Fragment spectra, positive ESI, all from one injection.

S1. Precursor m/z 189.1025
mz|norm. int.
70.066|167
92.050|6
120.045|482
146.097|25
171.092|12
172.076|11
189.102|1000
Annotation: Likely formula C11H12N2O ([M+H]+, ion C11H13N2O+). RT = 1.7 min.
Structure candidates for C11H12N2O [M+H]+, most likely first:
  49% 1,2,3,9-tetrahydropyrrolo[2,1-b]quinazolin-9-ol, OC1c2ccccc2N=C2CCCN21
  6% 2-propan-2-yl-3H-quinazolin-4-one, CC(C)c1nc2ccccc2c(=O)[nH]1
  45% something else

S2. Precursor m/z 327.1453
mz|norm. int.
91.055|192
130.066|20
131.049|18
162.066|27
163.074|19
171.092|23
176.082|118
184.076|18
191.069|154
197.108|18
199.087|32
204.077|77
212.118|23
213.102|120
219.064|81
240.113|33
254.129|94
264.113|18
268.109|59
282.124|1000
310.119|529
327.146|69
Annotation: Peaks explained: 310.119 C17H16N3O3+, 282.124 C16H16N3O2+. Likely formula C17H18N4O3 ([M+H]+, ion C17H19N4O3+). RT = 1.9 min

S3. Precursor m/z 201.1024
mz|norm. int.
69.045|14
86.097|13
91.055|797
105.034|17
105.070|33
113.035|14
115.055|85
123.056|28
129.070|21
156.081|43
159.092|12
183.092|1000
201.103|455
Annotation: Assigned ions: 183.092 C12H11N2+, 156.081 C11H10N+, 115.055 C9H7+, 91.055 C7H7+. Ion formula C12H13N2O+; adduct and structure open. RT = 1.9 min

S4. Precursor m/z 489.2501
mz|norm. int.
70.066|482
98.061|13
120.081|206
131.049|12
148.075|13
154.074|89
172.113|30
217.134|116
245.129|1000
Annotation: Main product ions: 245.129 C14H17N2O2+, 217.134 C13H17N2O+, 120.081 C8H10N+, 70.066 C4H8N+. Ion formula C28H33N4O4+; adduct and structure open. RT = 1.8 min

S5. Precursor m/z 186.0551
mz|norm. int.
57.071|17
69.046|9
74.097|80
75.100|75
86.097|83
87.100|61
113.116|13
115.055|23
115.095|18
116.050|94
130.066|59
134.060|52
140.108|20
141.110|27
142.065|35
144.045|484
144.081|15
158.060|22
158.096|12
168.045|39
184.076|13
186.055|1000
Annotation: Assigned ions: 168.045 C11H6NO+, 144.045 C9H6NO+, 130.066 C9H8N+, 116.050 C8H6N+. Ion formula C11H8NO2+; adduct and structure open. RT = 1.7 min

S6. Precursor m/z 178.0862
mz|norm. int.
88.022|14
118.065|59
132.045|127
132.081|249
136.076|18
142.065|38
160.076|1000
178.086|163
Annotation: Likely formula C10H11NO2 ([M+H]+, ion C10H12NO2+). RT = 1.6 min.
Structure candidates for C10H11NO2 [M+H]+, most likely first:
  9% 3-(2-hydroxyethyl)-1,3-dihydroindol-2-one, O=C1Nc2ccccc2C1CCO
  8% 3-hydroxy-1,3,4,5-tetrahydro-1-benzazepin-2-one, O=C1Nc2ccccc2CCC1O
  4% 3a-Hydroxyfuroindoline, OC12CCOC1Nc1ccccc12
  3% CC1c2ccccc2NC(=O)C1O (in silico)
  76% something else

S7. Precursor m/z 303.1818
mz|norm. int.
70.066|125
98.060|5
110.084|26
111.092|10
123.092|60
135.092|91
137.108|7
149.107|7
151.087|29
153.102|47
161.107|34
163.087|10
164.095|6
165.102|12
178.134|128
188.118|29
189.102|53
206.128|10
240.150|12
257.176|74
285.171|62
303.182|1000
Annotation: Assigned ions: 257.176 C15H21N4+, 178.134 C10H16N3+, 135.092 C8H11N2+, 70.066 C4H8N+. Ion formula C16H23N4O2+; adduct and structure open. RT = 1.6 min

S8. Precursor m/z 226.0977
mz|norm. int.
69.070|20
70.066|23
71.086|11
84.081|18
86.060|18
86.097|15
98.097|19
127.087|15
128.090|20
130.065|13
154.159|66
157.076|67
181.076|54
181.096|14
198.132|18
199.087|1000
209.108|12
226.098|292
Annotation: Fragments: 199.087 C12H11N2O+, 181.076 C12H9N2+, 157.076 C10H9N2+. Likely formula C13H11N3O ([M+H]+, ion C13H12N3O+). RT = 1.8 min.
Structure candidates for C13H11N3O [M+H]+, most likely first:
  41% 1-methyl-9H-pyrido[3,4-b]indole-3-carboxamide, Cc1nc(C(N)=O)cc2c1[nH]c1ccccc12
  59% something else

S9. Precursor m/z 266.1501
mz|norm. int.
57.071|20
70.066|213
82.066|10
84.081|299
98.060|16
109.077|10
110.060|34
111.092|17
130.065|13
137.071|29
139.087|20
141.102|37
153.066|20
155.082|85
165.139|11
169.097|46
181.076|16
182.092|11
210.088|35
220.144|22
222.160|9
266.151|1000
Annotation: Assigned ions: 84.081 C5H10N+, 70.066 C4H8N+. Ion formula C13H20N3O3+; adduct and structure open. RT = 1.9 min

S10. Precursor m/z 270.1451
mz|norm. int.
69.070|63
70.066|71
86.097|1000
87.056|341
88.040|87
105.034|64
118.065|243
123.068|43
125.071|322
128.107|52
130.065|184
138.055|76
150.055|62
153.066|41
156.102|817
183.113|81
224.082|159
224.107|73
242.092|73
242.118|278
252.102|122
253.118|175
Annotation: Fragment formulas: 156.102 C8H14NO2+, 87.056 C3H7N2O+, 86.097 C5H12N+. Tentative composition C12H20N3O4+. RT = 1.8 min

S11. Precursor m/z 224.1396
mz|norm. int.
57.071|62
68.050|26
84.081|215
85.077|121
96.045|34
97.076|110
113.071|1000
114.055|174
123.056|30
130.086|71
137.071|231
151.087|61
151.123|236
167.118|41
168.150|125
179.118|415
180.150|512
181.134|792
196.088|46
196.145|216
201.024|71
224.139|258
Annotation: Fragments: 181.134 C10H17N2O+, 180.150 C10H18N3+, 113.071 C5H9N2O+. Ion formula C11H18N3O2+; adduct and structure open. RT = 1.7 min

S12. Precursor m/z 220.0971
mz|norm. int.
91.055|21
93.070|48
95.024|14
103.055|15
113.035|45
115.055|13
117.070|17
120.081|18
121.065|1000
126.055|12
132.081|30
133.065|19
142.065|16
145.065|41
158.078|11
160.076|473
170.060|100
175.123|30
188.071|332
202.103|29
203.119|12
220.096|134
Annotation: Main product ions: 188.071 C11H10NO2+, 170.060 C11H8NO+, 160.076 C10H10NO+, 121.065 C8H9O+. Ion formula C12H14NO3+; adduct and structure open. RT = 1.8 min

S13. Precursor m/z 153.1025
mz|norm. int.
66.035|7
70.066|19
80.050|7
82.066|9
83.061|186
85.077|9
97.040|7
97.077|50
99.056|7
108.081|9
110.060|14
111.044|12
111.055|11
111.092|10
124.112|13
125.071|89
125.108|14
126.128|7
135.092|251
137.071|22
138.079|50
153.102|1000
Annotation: Peaks explained: 135.092 C8H11N2+, 125.071 C6H9N2O+, 83.061 C4H7N2+. Ion formula C8H13N2O+; adduct and structure open. RT = 1.7 min

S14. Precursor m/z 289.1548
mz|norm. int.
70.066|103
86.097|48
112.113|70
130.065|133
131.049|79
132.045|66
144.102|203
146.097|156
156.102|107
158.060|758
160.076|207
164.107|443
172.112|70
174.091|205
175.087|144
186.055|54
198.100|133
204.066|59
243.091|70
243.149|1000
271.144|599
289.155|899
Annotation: Fragment formulas: 243.149 C15H19N2O+, 158.060 C10H8NO+. Likely formula C16H20N2O3 ([M+H]+, ion C16H21N2O3+). RT = 2.0 min

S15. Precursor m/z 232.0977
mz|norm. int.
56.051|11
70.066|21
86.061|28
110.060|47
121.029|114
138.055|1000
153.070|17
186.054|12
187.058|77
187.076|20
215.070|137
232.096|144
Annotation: Fragment formulas: 215.070 C13H11O3+, 138.055 C7H8NO2+, 121.029 C7H5O2+. Ion formula C13H14NO3+; adduct and structure open. RT = 1.7 min.
Structure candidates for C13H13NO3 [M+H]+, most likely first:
  14% O=C1NCCC=C1CC(=O)c1ccc(O)cc1
  86% something else

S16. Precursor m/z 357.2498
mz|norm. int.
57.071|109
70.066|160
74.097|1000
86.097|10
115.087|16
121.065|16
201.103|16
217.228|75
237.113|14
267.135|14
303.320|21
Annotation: Unassigned. RT = 1.8 min

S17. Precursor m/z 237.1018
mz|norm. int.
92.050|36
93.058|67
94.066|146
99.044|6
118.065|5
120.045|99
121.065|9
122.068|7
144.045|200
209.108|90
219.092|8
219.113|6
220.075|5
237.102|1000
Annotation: Fragments: 144.045 C9H6NO+, 94.066 C6H8N+. Likely formula C15H12N2O ([M+H]+, ion C15H13N2O+). RT = 1.7 min.
Structure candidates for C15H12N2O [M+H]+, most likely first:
  14% 1-(1H-indol-3-yl)-2-pyridin-3-ylethanone, O=C(Cc1cccnc1)c1c[nH]c2ccccc12
  4% 1-(1H-indol-2-yl)-2-pyridin-3-ylethanone, O=C(Cc1cccnc1)c1cc2ccccc2[nH]1
  82% something else

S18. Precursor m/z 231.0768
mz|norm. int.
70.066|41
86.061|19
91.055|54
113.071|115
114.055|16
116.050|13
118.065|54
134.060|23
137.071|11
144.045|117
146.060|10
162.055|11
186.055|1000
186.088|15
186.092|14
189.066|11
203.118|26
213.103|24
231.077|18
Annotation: Fragment formulas: 186.055 C11H8NO2+, 144.045 C9H6NO+, 91.055 C7H7+. Likely formula C12H10N2O3 ([M+H]+, ion C12H11N2O3+). RT = 1.7 min

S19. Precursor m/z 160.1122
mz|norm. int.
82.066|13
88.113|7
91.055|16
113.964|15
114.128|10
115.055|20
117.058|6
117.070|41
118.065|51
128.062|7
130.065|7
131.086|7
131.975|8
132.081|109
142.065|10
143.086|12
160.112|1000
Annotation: Assigned ions: 132.081 C9H10N+, 118.065 C8H8N+, 117.070 C9H9+, 115.055 C9H7+. Ion formula C11H14N+; adduct and structure open. RT = 1.8 min

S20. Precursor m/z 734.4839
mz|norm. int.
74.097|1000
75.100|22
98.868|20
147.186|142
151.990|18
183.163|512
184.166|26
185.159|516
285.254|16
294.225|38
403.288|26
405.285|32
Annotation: Unassigned. RT = 1.6 min

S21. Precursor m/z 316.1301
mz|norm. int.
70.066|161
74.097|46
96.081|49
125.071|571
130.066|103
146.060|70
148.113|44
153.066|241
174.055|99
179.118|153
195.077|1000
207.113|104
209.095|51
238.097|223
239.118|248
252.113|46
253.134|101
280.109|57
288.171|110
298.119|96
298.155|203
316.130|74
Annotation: Peaks explained: 195.077 C9H11N2O3+, 125.071 C6H9N2O+. Likely formula C16H17N3O4 ([M+H]+, ion C16H18N3O4+). RT = 1.7 min.
Structure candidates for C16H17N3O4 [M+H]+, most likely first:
  9% Asperochramide D, O=C1NC(CC2(O)C(=O)Nc3ccccc32)C(=O)N2CCCC12
  3% Maremycin D2, C=C1NC(=O)C(C(C)C2(O)C(=O)N(C)c3ccccc32)NC1=O
  88% something else

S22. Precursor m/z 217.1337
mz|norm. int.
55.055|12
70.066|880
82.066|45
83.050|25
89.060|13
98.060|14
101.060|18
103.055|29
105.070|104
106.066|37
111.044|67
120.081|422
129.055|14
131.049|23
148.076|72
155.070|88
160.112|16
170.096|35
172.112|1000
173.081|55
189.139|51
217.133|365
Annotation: Peaks explained: 172.112 C12H14N+, 120.081 C8H10N+, 105.070 C8H9+, 70.066 C4H8N+. Ion formula C13H17N2O+; adduct and structure open. May be an in-source fragment. RT = 1.9 min

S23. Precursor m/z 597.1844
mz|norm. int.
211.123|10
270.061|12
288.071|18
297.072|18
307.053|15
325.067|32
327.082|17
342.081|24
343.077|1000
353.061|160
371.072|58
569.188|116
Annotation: Ion C23H32F3N4O9S+; neutral C23H31F3N4O9S, RDBE 9; structure open. RT = 1.9 min

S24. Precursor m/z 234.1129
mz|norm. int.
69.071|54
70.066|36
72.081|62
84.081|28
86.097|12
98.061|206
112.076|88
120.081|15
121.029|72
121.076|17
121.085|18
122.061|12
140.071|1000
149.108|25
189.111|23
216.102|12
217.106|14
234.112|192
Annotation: Fragment formulas: 140.071 C7H10NO2+, 98.061 C5H8NO+. Likely formula C13H15NO3 ([M+H]+, ion C13H16NO3+). RT = 2.0 min

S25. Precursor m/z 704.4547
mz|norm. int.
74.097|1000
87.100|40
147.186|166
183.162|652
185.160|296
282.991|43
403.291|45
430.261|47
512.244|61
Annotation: No confident match or formula. RT = 1.6 min

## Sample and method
Source: Bacillus subtilis
Run details: treatment: untreated control
Project: ChemProp2-Xenobiotic Metabolism
Repository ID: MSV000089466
